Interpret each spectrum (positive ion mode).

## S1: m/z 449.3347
95.074 : 31
109.106 : 9
125.133 : 22 [C9H17+]
150.114 : 9
151.078 : 30
156.079 : 18
179.175 : 25
180.069 : 68
181.072 : 26
197.093 : 128
200.011 : 10
217.156 : 17
225.215 : 33
301.115 : 16
302.128 : 17
432.324 : 18
446.324 : 12
449.334 : 999 [C24H46N2NaO4+ precursor]
Result: C24H46N2NaO4+; most likely C24H46N2O4 as [M+Na]+. No structure assigned. Likely class: Carboxylic acids and derivatives. Another ion of the same compound would help confirm this. Retention 398 s.

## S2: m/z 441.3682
112.076 : 339 [C6H10NO+]
115.091 : 23
129.104 : 81 [C6H13N2O+]
157.095 : 36
175.062 : 34
175.108 : 999 [C7H15N2O3+]
176.113 : 51
381.338 : 32
423.360 : 104 [C25H47N2O3+ (H2O lost)]
424.369 : 100
441.368 : 905 [C25H49N2O4+ precursor]
Result: C25H49N2O4+; most likely C25H48N2O4 as [M+H]+. No structure assigned. Likely class: Carboxylic acids and derivatives. Retention 423 s.
Possible structures for C25H48N2O4 [M+H]+ (probability): CCCCCCCCCCCCCCCCCC(=O)NC(CCCNC(C)=O)C(=O)O (in silico): 12%; CCCCCCCCCCCCCCCCCC(=O)NCCCC(NC(C)=O)C(=O)O (in silico): 11%; not listed: 77%

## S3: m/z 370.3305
86.096 : 248 [C5H12N+]
87.101 : 28
111.091 : 26
132.066 : 29
132.102 : 999 [C6H14NO2+]
133.107 : 59
239.236 : 56 [C16H31O+]
324.325 : 110 [C21H42NO+ (CH2O2 lost)]
352.323 : 55 [C22H42NO2+ (H2O lost)]
370.331 : 486 [C22H44NO3+ precursor]
Result: C22H44NO3+; most likely C22H43NO3 as [M+H]+. No structure assigned. Likely class: Carboxylic acids and derivatives. Retention 456 s.
Possible structures for C22H43NO3 [M+H]+ (probability): Leu-C16:0, CCCCCCCCCCCCCCCC(=O)NC(CC(C)C)C(=O)O: 40%; N-Palmitoyl isoleucine, CCCCCCCCCCCCCCCC(=O)NC(C(=O)O)C(C)CC: 15%; not listed: 45%

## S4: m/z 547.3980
86.058 : 82
111.120 : 140
113.126 : 191
165.024 : 111
190.894 : 87
193.015 : 750 [C9H5O5+]
194.007 : 171
211.023 : 62 [C9H7O6+]
261.934 : 129
305.054 : 67
305.136 : 999 [C17H21O5+]
306.149 : 129
307.159 : 111
323.126 : 200
323.150 : 374 [C17H23O6+]
324.160 : 187
325.152 : 89
545.432 : 134
Result: C33H55O6+; most likely C33H54O6 as [M+H]+. No structure assigned. Likely class: Benzene and substituted derivatives. Retention 592 s.
Possible structures for C33H54O6 [M+H]+ (probability): Tris(2-ethylhexyl)trimellitate, CCCCC(CC)COC(=O)c1ccc(C(=O)OCC(CC)CCCC)c(C(=O)OCC(CC)CCCC)c1: 30%; trioctyl benzene-1,2,4-tricarboxylate, CCCCCCCCOC(=O)c1ccc(C(=O)OCCCCCCCC)c(C(=O)OCCCCCCCC)c1: 26%; CCCCCC(C)COC(=O)c1ccc(C(=O)OCCC(C)CCCC)c(C(=O)OCCCCC(C)CC)c1: 6%; tris(2-methylheptyl) benzene-1,2,4-tricarboxylate, CCCCCC(C)COC(=O)c1ccc(C(=O)OCC(C)CCCCC)c(C(=O)OCC(C)CCCCC)c1: 3%; not listed: 35%

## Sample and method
Sample origin: Staphylococcus epidermidis
Mass spectrometer: maXis
Sample metadata: medium: Tryptic Soy Broth; setting: healthy human skin isolate; material: bacterial culture supernatant extract; extract: methanol
Project: Staphylococcus healthy skin isolates
